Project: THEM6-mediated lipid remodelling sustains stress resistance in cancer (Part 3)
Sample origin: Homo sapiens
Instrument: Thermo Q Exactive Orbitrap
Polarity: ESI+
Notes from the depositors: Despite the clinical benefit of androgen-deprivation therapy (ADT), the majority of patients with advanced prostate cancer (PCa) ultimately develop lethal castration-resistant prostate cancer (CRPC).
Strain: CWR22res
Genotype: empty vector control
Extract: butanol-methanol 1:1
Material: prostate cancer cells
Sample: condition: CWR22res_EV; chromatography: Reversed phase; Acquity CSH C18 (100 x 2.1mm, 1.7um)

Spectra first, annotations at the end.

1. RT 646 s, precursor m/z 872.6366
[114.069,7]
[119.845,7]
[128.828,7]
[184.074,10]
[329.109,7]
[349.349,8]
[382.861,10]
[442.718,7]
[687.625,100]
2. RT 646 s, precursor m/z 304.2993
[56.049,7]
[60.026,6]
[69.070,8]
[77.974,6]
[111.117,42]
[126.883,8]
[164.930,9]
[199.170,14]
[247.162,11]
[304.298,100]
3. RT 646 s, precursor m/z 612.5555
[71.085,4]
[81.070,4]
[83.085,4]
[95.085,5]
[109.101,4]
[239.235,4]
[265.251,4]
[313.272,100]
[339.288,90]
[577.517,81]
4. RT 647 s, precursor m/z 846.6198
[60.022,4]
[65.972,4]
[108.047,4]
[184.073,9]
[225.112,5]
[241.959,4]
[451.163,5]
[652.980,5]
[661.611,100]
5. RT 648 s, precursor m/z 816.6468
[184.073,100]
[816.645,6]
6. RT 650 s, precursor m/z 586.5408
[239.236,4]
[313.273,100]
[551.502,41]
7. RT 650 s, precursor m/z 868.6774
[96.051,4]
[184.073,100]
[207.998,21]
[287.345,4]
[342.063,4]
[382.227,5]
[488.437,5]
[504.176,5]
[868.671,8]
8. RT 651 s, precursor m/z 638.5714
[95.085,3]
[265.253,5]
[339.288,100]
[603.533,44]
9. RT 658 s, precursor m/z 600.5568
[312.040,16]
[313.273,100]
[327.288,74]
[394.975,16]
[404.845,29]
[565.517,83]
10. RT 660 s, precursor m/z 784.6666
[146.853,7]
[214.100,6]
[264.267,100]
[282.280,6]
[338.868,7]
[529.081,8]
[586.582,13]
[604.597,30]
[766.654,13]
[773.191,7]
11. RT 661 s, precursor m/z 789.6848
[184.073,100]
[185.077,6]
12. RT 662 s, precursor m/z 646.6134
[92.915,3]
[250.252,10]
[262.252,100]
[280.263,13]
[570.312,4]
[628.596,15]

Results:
1 (872.6366): PS 42:2, C48H90NO10P, [M+H]+; phosphatidylserine by its class-specific fragments.
Peak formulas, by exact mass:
- m/z 687.625 C45H83O4+
2 (304.2993): Ion formula C21H38N+; adduct and structure open. (p = 0.97).
Peak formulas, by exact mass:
- m/z 56.049 C3H6N+
- m/z 69.070 C5H9+
- m/z 111.117 C8H15+
- m/z 304.298 C21H38N+ (precursor)
3 (612.5555): Head-group and chain ions give diacylglycerol: DG 16:0_18:1, C37H70O5, [M+NH4]+.
Peak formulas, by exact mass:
- m/z 81.070 C6H9+
- m/z 95.085 C7H11+
- m/z 265.251 C18H33O+
- m/z 313.272 C19H37O3+
- m/z 339.288 C21H39O3+
- m/z 577.517 C37H69O4+ (loss of H2O + NH3)
4 (846.6198): PS 40:1, C46H88NO10P, [M+H]+; phosphatidylserine by its class-specific fragments.
Peak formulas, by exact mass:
- m/z 225.112 C12H17O4+
- m/z 661.611 C43H81O4+
5 (816.6468): Likely formula C46H90NO8P ([M+H]+, ion C46H91NO8P+). Likely class: Glycerophospholipids. (p = 1.00).
Peak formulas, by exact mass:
- m/z 184.073 C5H15NO4P+
- m/z 816.645 C46H91NO8P+ (precursor)
6 (586.5408): Lipid: DG 16:0_16:0 (C35H68O5, [M+NH4]+). The spectrum gives chain length, not branching or attachment site.
Peak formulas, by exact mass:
- m/z 313.273 C19H37O3+
- m/z 551.502 C35H67O4+ (loss of H2O + NH3)
7 (868.6774): Lipid: PC 42:3 (C50H94NO8P, [M+H]+).
Peak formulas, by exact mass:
- m/z 184.073 C5H15NO4P+
- m/z 868.671 C50H95NO8P+ (precursor)
8 (638.5714): Fragments are those of a diacylglycerol. Mass fits DG 18:1_18:1, C39H72O5, as [M+NH4]+.
Peak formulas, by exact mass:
- m/z 265.253 C18H33O+
- m/z 339.288 C21H39O3+
- m/z 603.533 C39H71O4+ (loss of H2O + NH3)
9 (600.5568): Head-group and chain ions give diacylglycerol: DG 16:0_17:0, C36H70O5, [M+NH4]+.
Peak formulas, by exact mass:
- m/z 313.273 C19H37O3+
- m/z 327.288 C20H39O3+
- m/z 565.517 C36H69O4+ (loss of H2O + NH3)
10 (784.6666): hexosylceramide; HexCer 18:1;O2/22:0; C46H89NO8; [M+H]+. Double-bond positions are not determined.
Peak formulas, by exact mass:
- m/z 264.267 C18H34N+
- m/z 766.654 C46H88NO7+ (loss of H2O)
11 (789.6848): Lipid: SM 40:0;O2 (C45H93N2O6P, [M+H]+). Sum composition; the individual chains are not resolved.
Peak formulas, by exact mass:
- m/z 184.073 C5H15NO4P+
12 (646.6134): Likely formula C42H79NO3 ([M+H]+, ion C42H80NO3+). Likely class: Fatty Acyls. (p = 0.97).
Peak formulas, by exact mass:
- m/z 250.252 C17H32N+
- m/z 262.252 C18H32N+
- m/z 280.263 C18H34NO+
